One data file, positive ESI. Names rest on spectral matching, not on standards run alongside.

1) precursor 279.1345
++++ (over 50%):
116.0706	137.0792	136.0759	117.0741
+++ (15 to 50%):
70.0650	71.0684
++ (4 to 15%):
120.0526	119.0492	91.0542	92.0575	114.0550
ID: Fragment formulas: 136.0759 C8H10NO+, 119.0492 C8H7O+, 116.0706 C5H10NO2+, 70.0650 C4H8N+. The ion is C14H19N2O4+. Estimated probability 1.00. Eluted at 2.0 min.

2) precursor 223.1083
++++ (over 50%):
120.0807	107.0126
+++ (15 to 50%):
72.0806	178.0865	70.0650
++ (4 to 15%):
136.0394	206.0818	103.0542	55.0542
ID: Fragment formulas: 206.0818 C11H12NO3+, 178.0865 C10H12NO2+, 136.0394 C7H6NO2+, 120.0807 C8H10N+, 72.0806 C4H10N+, 70.0650 C4H8N+. Tentative composition C11H15N2O3+. Estimated probability 0.67. Eluted at 2.0 min.

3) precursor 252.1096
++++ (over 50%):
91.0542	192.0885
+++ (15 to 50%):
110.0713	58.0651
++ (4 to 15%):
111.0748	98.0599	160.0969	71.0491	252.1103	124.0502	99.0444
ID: Peaks explained: 192.0885 C8H10N5O+, 110.0713 C5H8N3+, 91.0542 C7H7+. Ion C10H14N5O3+, likely [M+H]+ of C10H13N5O3; structure open. Estimated probability 0.91. Eluted at 2.1 min.

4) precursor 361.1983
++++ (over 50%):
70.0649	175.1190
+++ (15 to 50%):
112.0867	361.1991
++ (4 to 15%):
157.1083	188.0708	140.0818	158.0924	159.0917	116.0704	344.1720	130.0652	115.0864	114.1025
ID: Fragments: 175.1190 C6H15N4O2+, 70.0649 C4H8N+. Ion C17H25N6O3+, likely [M+H]+ of C17H24N6O3; structure open. Estimated probability 0.95. Eluted at 2.1 min.
Ranked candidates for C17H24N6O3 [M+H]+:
N=C(N)NCCCC(N)C(=O)NC(Cc1c[nH]c2ccccc12)C(=O)O: 0.19
not listed: 0.81

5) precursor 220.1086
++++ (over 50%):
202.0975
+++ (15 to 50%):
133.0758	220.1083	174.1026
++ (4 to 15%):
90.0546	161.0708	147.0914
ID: Fragment formulas: 202.0975 C11H12N3O+, 174.1026 C10H12N3+, 161.0708 C9H9N2O+, 147.0914 C9H11N2+, 133.0758 C8H9N2+, 90.0546 C3H8NO2+. Ion C11H14N3O2+, likely [M+H]+ of C11H13N3O2; structure open. Estimated probability 0.95. Eluted at 2.2 min.

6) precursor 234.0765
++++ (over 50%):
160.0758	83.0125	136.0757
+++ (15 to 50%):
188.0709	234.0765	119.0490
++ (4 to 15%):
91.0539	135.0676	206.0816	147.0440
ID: Peaks explained: 188.0709 C11H10NO2+, 160.0758 C10H10NO+, 136.0757 C8H10NO+, 119.0490 C8H7O+, 91.0539 C7H7+, 83.0125 C4H3O2+. The ion is C12H12NO4+. Estimated probability 0.99. Eluted at 2.2 min.

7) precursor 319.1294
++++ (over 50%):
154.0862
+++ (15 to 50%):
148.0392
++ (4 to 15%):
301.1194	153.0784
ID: Fragments: 301.1194 C16H17N2O4+, 154.0862 C8H12NO2+, 148.0392 C8H6NO2+. Ion C16H19N2O5+, likely [M+H]+ of C16H18N2O5; structure open. Estimated probability 0.81. Eluted at 2.3 min.

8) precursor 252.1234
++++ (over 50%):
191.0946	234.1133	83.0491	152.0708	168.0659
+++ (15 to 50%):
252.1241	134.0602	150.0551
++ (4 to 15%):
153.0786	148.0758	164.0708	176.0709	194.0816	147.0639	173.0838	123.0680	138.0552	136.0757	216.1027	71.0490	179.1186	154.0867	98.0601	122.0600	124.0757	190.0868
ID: Main product ions: 234.1133 C13H16NO3+, 168.0659 C8H10NO3+, 152.0708 C8H10NO2+, 83.0491 C5H7O+. Ion C13H18NO4+, likely [M+H]+ of C13H17NO4; structure open. Estimated probability 0.85. Eluted at 2.3 min.

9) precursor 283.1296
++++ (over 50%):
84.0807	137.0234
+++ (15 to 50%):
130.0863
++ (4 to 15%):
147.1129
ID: Fragments: 137.0234 C7H5O3+, 84.0807 C5H10N+. The ion is C13H19N2O5+. May be an in-source fragment. Estimated probability 0.99. Eluted at 2.3 min.

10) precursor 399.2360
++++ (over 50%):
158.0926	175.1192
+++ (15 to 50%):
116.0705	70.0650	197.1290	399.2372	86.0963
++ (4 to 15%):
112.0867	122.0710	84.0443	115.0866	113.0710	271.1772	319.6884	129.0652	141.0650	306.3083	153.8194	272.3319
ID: Assigned ions: 175.1192 C6H15N4O2+, 158.0926 C6H12N3O2+. Ion C17H31N6O5+, likely [M+H]+ of C17H30N6O5; structure open. Estimated probability 0.96. Eluted at 2.3 min.
Ranked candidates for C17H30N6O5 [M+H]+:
CC(C)CC(NC(=O)C1CCC(=O)N1)C(=O)NC(CCCN=C(N)N)C(=O)O: 0.45
Pyroglutamylisoleucylarginine, CCC(C)C(NC(=O)C1CCC(=O)N1)C(=O)NC(CCCN=C(N)N)C(=O)O: 0.12
not listed: 0.43

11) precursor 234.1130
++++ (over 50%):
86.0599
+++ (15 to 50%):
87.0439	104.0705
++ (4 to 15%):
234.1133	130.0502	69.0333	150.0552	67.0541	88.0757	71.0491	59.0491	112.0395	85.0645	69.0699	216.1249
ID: Fragment formulas: 130.0502 C5H8NO3+, 104.0705 C4H10NO2+, 87.0439 C4H7O2+, 86.0599 C4H8NO+. The ion is C13H16NO3+. Estimated probability 0.98. Possibly an in-source product of scan 8. Eluted at 2.4 min.

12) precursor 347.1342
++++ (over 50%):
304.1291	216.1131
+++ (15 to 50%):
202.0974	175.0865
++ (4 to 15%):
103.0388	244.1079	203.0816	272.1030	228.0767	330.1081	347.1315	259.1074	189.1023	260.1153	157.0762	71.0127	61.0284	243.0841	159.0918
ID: Fragments: 304.1291 C15H18N3O4+, 244.1079 C13H14N3O2+, 216.1131 C12H14N3O+, 202.0974 C11H12N3O+, 175.0865 C10H11N2O+, 103.0388 C4H7O3+. The ion is C16H19N4O5+. Estimated probability 0.99. Eluted at 2.4 min.

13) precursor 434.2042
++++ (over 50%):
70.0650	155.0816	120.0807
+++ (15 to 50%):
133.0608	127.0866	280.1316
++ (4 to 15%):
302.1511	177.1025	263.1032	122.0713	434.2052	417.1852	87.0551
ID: Fragment formulas: 177.1025 C10H13N2O+, 155.0816 C7H11N2O2+, 133.0608 C4H9N2O3+, 127.0866 C6H11N2O+, 120.0807 C8H10N+, 70.0650 C4H8N+. Ion C20H28N5O6+, likely [M+H]+ of C20H27N5O6; structure open. Class: Polypeptides. Estimated probability 0.99. Eluted at 2.4 min.
Ranked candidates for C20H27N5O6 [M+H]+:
NC(=O)CC(NC(=O)C(Cc1ccccc1)NC(=O)CNC(=O)C1CCCN1)C(=O)O (in silico): 0.16
not listed: 0.84

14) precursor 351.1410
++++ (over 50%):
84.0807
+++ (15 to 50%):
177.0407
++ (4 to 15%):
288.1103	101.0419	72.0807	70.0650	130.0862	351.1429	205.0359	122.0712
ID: Fragments: 177.0407 C7H13OS2+, 101.0419 C5H9S+, 84.0807 C5H10N+, 72.0807 C4H10N+. Ion C14H27N2O4S2+, likely [M+H]+ of C14H26N2O4S2; structure open. Estimated probability 0.92. Eluted at 2.5 min.

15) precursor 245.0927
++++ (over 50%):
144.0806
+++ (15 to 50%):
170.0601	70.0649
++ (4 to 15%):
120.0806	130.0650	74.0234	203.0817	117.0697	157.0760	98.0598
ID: Fragment formulas: 170.0601 C11H8NO+, 144.0806 C10H10N+, 130.0650 C9H8N+, 120.0806 C8H10N+, 74.0234 C2H4NO2+, 70.0649 C4H8N+. The ion is C13H13N2O3+. Estimated probability 0.96. Eluted at 2.5 min.
Ranked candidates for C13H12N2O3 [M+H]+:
2-[2-(1H-indol-3-yl)-4-oxoazetidin-1-yl]acetic acid, O=C(O)CN1C(=O)CC1c1c[nH]c2ccccc12: 0.11
not listed: 0.89

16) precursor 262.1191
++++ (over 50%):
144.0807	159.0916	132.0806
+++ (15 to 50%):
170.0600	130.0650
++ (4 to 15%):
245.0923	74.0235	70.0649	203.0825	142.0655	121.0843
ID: Assigned ions: 170.0600 C11H8NO+, 159.0916 C10H11N2+, 144.0807 C10H10N+, 132.0806 C9H10N+. Neutral formula C13H15N3O3 ([M+H]+); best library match Trp-gly, SMILES NC(Cc1c[nH]c2ccccc12)C(=O)NCC(=O)O. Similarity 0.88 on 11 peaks. Eluted at 2.5 min.

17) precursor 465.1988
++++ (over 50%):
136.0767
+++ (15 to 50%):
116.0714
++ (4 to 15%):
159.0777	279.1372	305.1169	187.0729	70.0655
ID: Fragments: 279.1372 C19H19O2+, 136.0767 C8H10NO+, 116.0714 C5H10NO2+, 70.0655 C4H8N+. Ion C21H29N4O8+, likely [M+H]+ of C21H28N4O8; structure open. Estimated probability 0.98. Eluted at 2.6 min.

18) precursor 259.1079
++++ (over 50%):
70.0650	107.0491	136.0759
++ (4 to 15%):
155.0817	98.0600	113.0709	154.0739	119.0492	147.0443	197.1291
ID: Peaks explained: 107.0491 C7H7O+, 70.0650 C4H8N+. The ion is C14H15N2O3+. Estimated probability 0.99. Eluted at 2.6 min.
Ranked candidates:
O=C1NC(Cc2ccc(O)cc2)C(=O)N2CCC=C12 as [M+H]+: 0.11
O=C1C(Cc2ccc(O)cc2)NC(=O)C2(O)CCCN12 as [M+H-H2O]+ (in silico): 0.04
not listed: 0.85

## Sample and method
Organism: Burkholderia
MS platform: Orbitrap ID-X
Sample: extract: butanol; medium: M9; method: Orbitrap ID-X LC-MS/MS
Dataset: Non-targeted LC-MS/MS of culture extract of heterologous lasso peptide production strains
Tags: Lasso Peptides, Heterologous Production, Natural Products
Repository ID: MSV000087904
